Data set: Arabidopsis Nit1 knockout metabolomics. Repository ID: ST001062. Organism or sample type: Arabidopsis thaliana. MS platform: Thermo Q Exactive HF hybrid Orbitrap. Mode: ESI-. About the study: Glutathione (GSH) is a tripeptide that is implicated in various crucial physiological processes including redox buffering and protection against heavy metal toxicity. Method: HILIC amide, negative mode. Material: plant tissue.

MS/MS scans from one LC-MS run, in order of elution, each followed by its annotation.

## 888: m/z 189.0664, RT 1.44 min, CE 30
	pico m/z 59.0124, int. 39
	pico m/z 60.9918, int. 52
	pico m/z 115.0025, int. 52
	pico m/z 116.0497, int. 40 "C8H6N-"
	pico m/z 128.0497, int. 121 "C9H6N-"
	pico m/z 132.0445, int. 32
	pico m/z 143.8644, int. 58
	pico m/z 144.0445, int. 939 "C9H6NO-"
	pico m/z 146.0602, int. 1000 "C9H8NO-"
	pico m/z 162.0552, int. 205 "C9H8NO2-"
	pico m/z 172.0397, int. 365 "C10H6NO2-"
	pico m/z 189.0665, int. 780 "C10H9N2O2- precursor"
Assignment: Ion C10H9N2O2-, likely [M-H]- of C10H10N2O2; structure open. Class: Indoles and derivatives. (p = 0.95).
Ranked candidates for C10H10N2O2 [M-H]-: 2-(2-hydroxy-1H-indol-3-yl)acetamide, NC(=O)Cc1c(O)[nH]c2ccccc12 (0.27) | 2-(4-hydroxy-1H-indol-3-yl)acetamide, NC(=O)Cc1c[nH]c2cccc(O)c12 (0.17) | 2-(1-hydroxyindol-3-yl)acetamide, NC(=O)Cc1cn(O)c2ccccc12 (0.04) | 2-(5-hydroxy-1H-indol-3-yl)acetamide, NC(=O)Cc1c[nH]c2ccc(O)cc12 (0.04) | NC(=O)Cc1c[nH]c2c(O)cccc12 (in silico) (0.03) | none of these (0.45)

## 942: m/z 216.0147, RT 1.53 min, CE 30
	pico m/z 59.0126, int. 203 "C2H3O2-"
	pico m/z 60.9918, int. 221 "CHO3-"
	pico m/z 71.0126, int. 84 "C3H3O2-"
	pico m/z 83.0126, int. 527 "C4H3O2-"
	pico m/z 87.0076, int. 68 "C3H3O3-"
	pico m/z 99.0076, int. 255 "C4H3O3-"
	pico m/z 115.0026, int. 641 "C4H3O4-"
	pico m/z 125.8721, int. 59
	pico m/z 145.0133, int. 1000 "C5H5O5-"
	pico m/z 177.9025, int. 78
	pico m/z 179.8999, int. 57
	pico m/z 189.0036, int. 283
	pico m/z 216.0142, int. 54 "C7H6NO7- precursor"
Assignment: Ion C7H6NO7-, likely [M-H]- of C7H7NO7; structure open. (p = 0.87)

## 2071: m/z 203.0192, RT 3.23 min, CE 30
	pico m/z 57.0333, int. 62
	pico m/z 59.0125, int. 217 "C2H3O2-"
	pico m/z 71.0125, int. 277 "C3H3O2-"
	pico m/z 83.0128, int. 31
	pico m/z 85.0283, int. 732 "C4H5O2-"
	pico m/z 87.0075, int. 488 "C3H3O3-"
	pico m/z 115.0026, int. 1000 "C4H3O4-"
	pico m/z 129.0182, int. 117 "C5H5O4-"
	pico m/z 157.0134, int. 591 "C6H5O5-"
	pico m/z 175.0241, int. 464
	pico m/z 203.0190, int. 174 "C7H7O7- precursor"
Assignment: Level 3: related to the [M-H]- ion of Ascorbic acid, O=C1OC(C(O)CO)C(O)=C1O, with +CO (+27.9949 Da). So [M-H]- of C7H8O7. Treat the relationship as a lead only.

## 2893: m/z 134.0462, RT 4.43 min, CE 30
	pico m/z 80.9637, int. 7
	pico m/z 92.0243, int. 51 "C4H2N3-"
	pico m/z 107.0352, int. 244 "C4H3N4-"
	pico m/z 134.0462, int. 1000 "C5H4N5- precursor"
Assignment: Adenine, Nc1nc[nH]c2ncnc1-2; C5H5N5, [M-H]-. No standard was run. (p = 0.92).
Ranked candidates for C5H5N5 [M-H]-: Adenine, Nc1nc[nH]c2ncnc1-2 (0.92) | none of these (0.08)

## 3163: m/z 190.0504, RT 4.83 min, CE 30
	pico m/z 61.9870, int. 59
	pico m/z 128.0495, int. 38
	pico m/z 143.8643, int. 303
	pico m/z 144.0444, int. 214 "C9H6NO-"
	pico m/z 146.0601, int. 1000 "C9H8NO-"
	pico m/z 161.8749, int. 160
	pico m/z 172.0395, int. 53 "C10H6NO2-"
	pico m/z 190.0504, int. 251 "C10H8NO3- precursor"
Assignment: The ion is C10H8NO3-. Class: Indoles and derivatives. (p = 1.00)

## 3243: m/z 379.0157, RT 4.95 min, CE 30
	pico m/z 59.0125, int. 896 "C2H3O2-"
	pico m/z 71.0126, int. 284 "C3H3O2-"
	pico m/z 89.0232, int. 1000 "C3H5O3-"
	pico m/z 99.0077, int. 36
	pico m/z 117.0183, int. 463 "C4H5O4-"
	pico m/z 135.0288, int. 68 "C4H7O5-"
	pico m/z 161.0083, int. 109 "C5H5O6-"
	pico m/z 189.0038, int. 78
Assignment: Formula only (level 4): C12H12O14, [M-H]-.

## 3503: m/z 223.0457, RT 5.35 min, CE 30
	pico m/z 57.0333, int. 86 "C3H5O-"
	pico m/z 71.0127, int. 31
	pico m/z 85.0282, int. 106 "C4H5O2-"
	pico m/z 99.0075, int. 207 "C4H3O3-"
	pico m/z 129.0183, int. 1000 "C5H5O4-"
	pico m/z 149.0233, int. 361
	pico m/z 159.0293, int. 45 "C6H7O5-"
	pico m/z 164.0470, int. 463
	pico m/z 176.8361, int. 219
	pico m/z 177.0397, int. 194 "C6H9O6-"
	pico m/z 179.0693, int. 32
	pico m/z 208.0370, int. 207
Assignment: The ion is C7H11O8-. (p = 1.00)

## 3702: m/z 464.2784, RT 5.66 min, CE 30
	pico m/z 78.9577, int. 34 "O3P-"
	pico m/z 196.0375, int. 102
	pico m/z 267.2332, int. 1000
	pico m/z 464.2782, int. 170 "C22H43NO7P- precursor"
Assignment: C22H44NO7P, seen as [M-H]-: LPE 17:1.

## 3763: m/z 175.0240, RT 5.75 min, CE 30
	pico m/z 59.0125, int. 275 "C2H3O2-"
	pico m/z 71.0125, int. 305 "C3H3O2-"
	pico m/z 73.0103, int. 33
	pico m/z 85.0647, int. 65
	pico m/z 87.0074, int. 431 "C3H3O3-"
	pico m/z 113.0592, int. 231
	pico m/z 115.0025, int. 1000 "C4H3O4-"
	pico m/z 115.0389, int. 403
	pico m/z 146.9601, int. 51
	pico m/z 157.0503, int. 32
	pico m/z 175.0241, int. 339 "C6H7O6- precursor"
Assignment: The ion is C6H7O6-. Class: Dihydrofurans. Possibly formed in the source. (p = 1.00)

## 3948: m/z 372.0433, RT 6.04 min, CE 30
	pico m/z 74.9897, int. 511 "C2H3OS-"
	pico m/z 79.9561, int. 115
	pico m/z 95.9511, int. 392
	pico m/z 96.9589, int. 1000 "HO4S-"
	pico m/z 130.0324, int. 47 "C5H8NOS-"
	pico m/z 259.0138, int. 43
	pico m/z 372.0431, int. 616 "C11H18NO9S2- precursor"
Assignment: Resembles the [M-H]- spectrum of 2-Hydroxy-3-butenyl-glucosinolate (C=CC(O)CC(=NOS(=O)(=O)O)SC1OC(CO)C(O)C(O)C1O, m/z 388.0378); the precursor differs by -O. Likely C11H19NO9S2, observed as [M-H]-. Treat the relationship as a lead only.

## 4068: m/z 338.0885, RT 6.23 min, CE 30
	pico m/z 131.0364, int. 32
	pico m/z 132.0444, int. 549 "C8H6NO-"
	pico m/z 175.0267, int. 125 "C9H5NO3-•"
	pico m/z 176.0345, int. 1000 "C9H6NO3-"
	pico m/z 338.0884, int. 186 "C15H16NO8- precursor"
Assignment: Ion C15H16NO8-, likely [M-H]- of C15H17NO8; structure open. (p = 1.00)

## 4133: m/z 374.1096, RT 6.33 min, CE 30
	pico m/z 138.0552, int. 83 "C7H8NO2-"
	pico m/z 166.0502, int. 1000 "C8H8NO3-"
Assignment: The ion is C15H20NO10-. (p = 0.99)

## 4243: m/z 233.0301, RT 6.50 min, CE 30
	pico m/z 59.0126, int. 103 "C2H3O2-"
	pico m/z 71.0125, int. 736 "C3H3O2-"
	pico m/z 85.0283, int. 1000 "C4H5O2-"
	pico m/z 89.0232, int. 62 "C3H5O3-"
	pico m/z 97.0283, int. 349 "C5H5O2-"
	pico m/z 99.0439, int. 118 "C5H7O2-"
	pico m/z 101.0235, int. 42 "C4H5O3-"
	pico m/z 115.0027, int. 219 "C4H3O4-"
	pico m/z 117.0182, int. 139 "C4H5O4-"
	pico m/z 127.0390, int. 150 "C6H7O3-"
	pico m/z 135.0290, int. 58 "C4H7O5-"
	pico m/z 171.0295, int. 42
	pico m/z 173.0078, int. 50 "C6H5O6-"
	pico m/z 215.0198, int. 151
Assignment: Ion C8H9O8-, likely [M-H]- of C8H10O8; structure open. (p = 0.98)

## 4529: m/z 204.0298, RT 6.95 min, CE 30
	pico m/z 159.0323, int. 42
	pico m/z 160.0396, int. 1000 "C9H6NO2-"
	pico m/z 204.0294, int. 78 "C10H6NO4- precursor"
Assignment: Ion C10H6NO4-, likely [M-H]- of C10H7NO4; structure open. (p = 0.99)

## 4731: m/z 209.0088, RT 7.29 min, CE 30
	pico m/z 93.0334, int. 68 "C6H5O-"
	pico m/z 121.0284, int. 1000 "C7H5O2-"
	pico m/z 137.0234, int. 678 "C7H5O3-"
	pico m/z 142.9977, int. 106 "C5H3O5-"
	pico m/z 165.0187, int. 187 "C8H5O4-"
	pico m/z 209.0086, int. 97 "C9H5O6- precursor"
Assignment: Ion C9H5O6-, likely [M-H]- of C9H6O6; structure open. (p = 1.00).
Ranked candidates for C9H6O6 [M-H]-: Trimesic acid, O=C(O)c1cc(C(=O)O)cc(C(=O)O)c1 (0.17) | 1,2,4-Benzenetricarboxylic acid, O=C(O)c1ccc(C(=O)O)c(C(=O)O)c1 (0.10) | 5-[(E)-2-carboxyethenyl]-6-oxopyran-2-carboxylic acid, O=C(O)C=Cc1ccc(C(=O)O)oc1=O (0.07) | Hemimellitic acid, O=C(O)c1cccc(C(=O)O)c1C(=O)O (0.05) | none of these (0.61)

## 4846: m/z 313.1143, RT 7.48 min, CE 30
	pico m/z 71.0125, int. 59 "C3H3O2-"
	pico m/z 89.0232, int. 54 "C3H5O3-"
	pico m/z 101.0233, int. 66 "C4H5O3-"
	pico m/z 113.0234, int. 60 "C5H5O3-"
	pico m/z 133.0496, int. 1000 "C5H9O4-"
	pico m/z 161.0448, int. 82 "C6H9O5-"
	pico m/z 229.0113, int. 120
	pico m/z 267.1083, int. 303
Assignment: The ion is C11H21O10-. (p = 0.99)

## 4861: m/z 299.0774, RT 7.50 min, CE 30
	pico m/z 93.0334, int. 156 "C6H5O-"
	pico m/z 137.0234, int. 1000 "C7H5O3-"
Assignment: Ion C13H15O8-, likely [M-H]- of C13H16O8; structure open. (p = 0.99).
Ranked candidates for C13H16O8 [M-H]-: Benzoic acid + 1O, O-Hex, O=C(O)c1ccc(OC2OC(CO)C(O)C(O)C2O)cc1 (0.15) | none of these (0.85)

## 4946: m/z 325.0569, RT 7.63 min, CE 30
	pico m/z 71.0126, int. 93 "C3H3O2-"
	pico m/z 115.0026, int. 291 "C4H3O4-"
	pico m/z 133.0132, int. 1000 "C4H5O5-"
	pico m/z 150.0313, int. 118 "C8H6O3-•"
	pico m/z 165.0551, int. 39
	pico m/z 175.0241, int. 67 "C6H7O6-"
	pico m/z 194.0213, int. 51
	pico m/z 209.0453, int. 268
Assignment: The ion is C14H13O9-. Class: Cinnamic acids and derivatives. (p = 1.00)

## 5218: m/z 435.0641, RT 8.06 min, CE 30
	pico m/z 74.9897, int. 1000 "C2H3OS-"
	pico m/z 101.0233, int. 30
	pico m/z 106.9620, int. 230 "C2H3OS2-"
	pico m/z 114.9845, int. 30
	pico m/z 119.0337, int. 48 "C4H7O4-"
	pico m/z 195.0329, int. 274
	pico m/z 227.0052, int. 542
	pico m/z 389.0587, int. 39
Assignment: The ion is C13H23O12S2-. Class: Organooxygen compounds. (p = 0.95)

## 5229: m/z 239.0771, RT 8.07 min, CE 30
	pico m/z 59.0125, int. 1000 "C2H3O2-"
	pico m/z 71.0126, int. 718 "C3H3O2-"
	pico m/z 73.0283, int. 32
	pico m/z 89.0232, int. 872 "C3H5O3-"
	pico m/z 101.0233, int. 576 "C4H5O3-"
	pico m/z 113.0231, int. 156 "C5H5O3-"
	pico m/z 119.0338, int. 142 "C4H7O4-"
	pico m/z 131.0339, int. 119 "C5H7O4-"
	pico m/z 149.0449, int. 262 "C5H9O5-"
Assignment: The ion is C8H15O8-. (p = 0.99)

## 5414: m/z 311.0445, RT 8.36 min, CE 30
	pico m/z 71.0126, int. 183 "C3H3O2-"
	pico m/z 74.9897, int. 1000 "C2H3OS-"
	pico m/z 101.0232, int. 35
	pico m/z 115.0026, int. 814 "C4H3O4-"
	pico m/z 195.0329, int. 53
	pico m/z 311.0445, int. 161 "C10H15O9S- precursor"
Assignment: Ion C10H15O9S-, likely [M-H]- of C10H16O9S; structure open. (p = 0.97).
Ranked candidates for C10H16O9S [M-H]-: O=C(O)CC(SC1OC(CO)C(O)C(O)C1O)C(=O)O (in silico) (0.22) | none of these (0.78)

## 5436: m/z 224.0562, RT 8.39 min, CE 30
	pico m/z 72.0078, int. 52 "C2H2NO2-"
	pico m/z 74.0235, int. 54 "C2H4NO2-"
	pico m/z 93.0333, int. 134 "C6H5O-"
	pico m/z 106.0411, int. 31
	pico m/z 119.0491, int. 316 "C8H7O-"
	pico m/z 150.0312, int. 118 "C8H6O3-•"
	pico m/z 163.0392, int. 703 "C9H7O3-"
	pico m/z 180.0659, int. 180 "C9H10NO3-"
	pico m/z 224.0562, int. 1000 "C10H10NO5- precursor"
Assignment: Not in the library, but it fragments like Tyrosine (NC(Cc1ccc(O)cc1)C(=O)O) offset by +43.9898 = +CO2. Likely C10H11NO5, observed as [M-H]-. Likely change: a carboxyl group added. Treat the relationship as a lead only.

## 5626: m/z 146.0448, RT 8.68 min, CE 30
	pico m/z 102.0548, int. 1000 "C4H8NO2-"
	pico m/z 128.0343, int. 495 "C5H6NO3-"
	pico m/z 146.0449, int. 220 "C5H8NO4- precursor"
Assignment: glutamic acid, NC(CCC(=O)O)C(=O)O; C5H9NO4, [M-H]-. No standard was run. Class: Carboxylic acids and derivatives. (p = 0.96).
Ranked candidates for C5H9NO4 [M-H]-: glutamic acid, NC(CCC(=O)O)C(=O)O (0.96) | none of these (0.04)

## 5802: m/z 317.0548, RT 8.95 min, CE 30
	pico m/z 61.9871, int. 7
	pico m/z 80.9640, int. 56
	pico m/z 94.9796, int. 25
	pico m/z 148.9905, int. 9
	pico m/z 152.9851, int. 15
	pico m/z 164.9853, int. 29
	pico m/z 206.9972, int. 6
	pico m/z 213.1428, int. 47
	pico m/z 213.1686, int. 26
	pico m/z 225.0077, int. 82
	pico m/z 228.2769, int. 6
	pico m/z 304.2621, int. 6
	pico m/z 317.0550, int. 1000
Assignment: No annotation.

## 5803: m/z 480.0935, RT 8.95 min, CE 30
	pico m/z 74.0235, int. 116 "C2H4NO2-"
	pico m/z 125.0345, int. 187 "C5H5N2O2-"
	pico m/z 128.0343, int. 582 "C5H6NO3-"
	pico m/z 132.0292, int. 110 "C4H6NO4-"
	pico m/z 143.0452, int. 648 "C5H7N2O3-"
	pico m/z 147.0287, int. 135 "C5H7O5-"
	pico m/z 160.0065, int. 339 "C5H6NO3S-"
	pico m/z 171.0406, int. 153 "C6H7N2O4-"
	pico m/z 179.0455, int. 252 "C8H7N2O3-"
	pico m/z 210.0882, int. 262 "C11H14O4-•"
	pico m/z 254.0785, int. 289
	pico m/z 272.0892, int. 311
	pico m/z 288.0643, int. 121
	pico m/z 306.0767, int. 1000
Assignment: Ion C16H22N3O12S-, likely [M-H]- of C16H23N3O12S; structure open. Class: Carboxylic acids and derivatives. (p = 0.92).
Ranked candidates for C16H23N3O12S [M-H]-: NC(CCC(=O)NC(CSC(C(=O)O)C(CC(=O)O)C(=O)O)C(=O)NCC(=O)O)C(=O)O (in silico) (0.15) | NC(CCC(=O)O)C(=O)NC(CSC(C(=O)O)C(CC(=O)O)C(=O)O)C(=O)NCC(=O)O (0.05) | none of these (0.80)

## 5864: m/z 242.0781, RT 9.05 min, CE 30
	pico m/z 96.0079, int. 1000 "C4H2NO2-"
	pico m/z 109.0396, int. 34
	pico m/z 113.0345, int. 759 "C4H5N2O2-"
	pico m/z 127.0502, int. 462 "C5H7N2O2-"
	pico m/z 127.0866, int. 100 "C6H11N2O-"
	pico m/z 128.0342, int. 583 "C5H6NO3-"
	pico m/z 145.0608, int. 207 "C5H9N2O3-"
	pico m/z 153.0661, int. 54 "C7H9N2O2-"
	pico m/z 171.0767, int. 245 "C7H11N2O3-"
	pico m/z 179.0457, int. 55 "C8H7N2O3-"
	pico m/z 206.0566, int. 192
	pico m/z 224.0675, int. 312
	pico m/z 242.0783, int. 159 "C9H12N3O5- precursor"
Assignment: The ion is C9H12N3O5-. Class: Carboxylic acids and derivatives. (p = 1.00)

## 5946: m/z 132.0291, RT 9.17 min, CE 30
	pico m/z 71.0125, int. 155 "C3H3O2-"
	pico m/z 88.0391, int. 1000 "C3H6NO2-"
	pico m/z 114.0183, int. 57 "C4H4NO3-"
	pico m/z 115.0024, int. 245 "C4H3O4-"
	pico m/z 132.0291, int. 330 "C4H6NO4- precursor"
Assignment: Aspartic acid, NC(CC(=O)O)C(=O)O; C4H7NO4, [M-H]-. No standard was run. Class: Carboxylic acids and derivatives. (p = 0.97).
Ranked candidates for C4H7NO4 [M-H]-: Aspartic acid, NC(CC(=O)O)C(=O)O (0.97) | none of these (0.03)

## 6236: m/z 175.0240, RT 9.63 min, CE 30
	pico m/z 59.0126, int. 192 "C2H3O2-"
	pico m/z 71.0126, int. 278 "C3H3O2-"
	pico m/z 85.0282, int. 34
	pico m/z 85.0646, int. 42
	pico m/z 87.0075, int. 370 "C3H3O3-"
	pico m/z 113.0234, int. 35
	pico m/z 113.0595, int. 89
	pico m/z 115.0025, int. 1000 "C4H3O4-"
	pico m/z 115.0390, int. 212
	pico m/z 118.9650, int. 156
	pico m/z 146.9602, int. 739
	pico m/z 157.0501, int. 31
	pico m/z 175.0241, int. 384 "C6H7O6- precursor"
Assignment: The ion is C6H7O6-. (p = 1.00)

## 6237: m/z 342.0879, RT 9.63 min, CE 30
	pico m/z 134.0462, int. 1000 "C5H4N5-"
	pico m/z 296.0824, int. 59
Assignment: The ion is C12H16N5O5S-. (p = 0.93)

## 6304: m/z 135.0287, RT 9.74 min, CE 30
	pico m/z 59.0126, int. 63 "C2H3O2-"
	pico m/z 71.0125, int. 88 "C3H3O2-"
	pico m/z 72.9920, int. 42 "C2HO3-"
	pico m/z 75.0075, int. 1000 "C2H3O3-"
	pico m/z 91.0581, int. 60
	pico m/z 117.0072, int. 105
	pico m/z 135.0291, int. 275 "C4H7O5- precursor"
Assignment: The ion is C4H7O5-. Class: Organooxygen compounds. (p = 0.99)
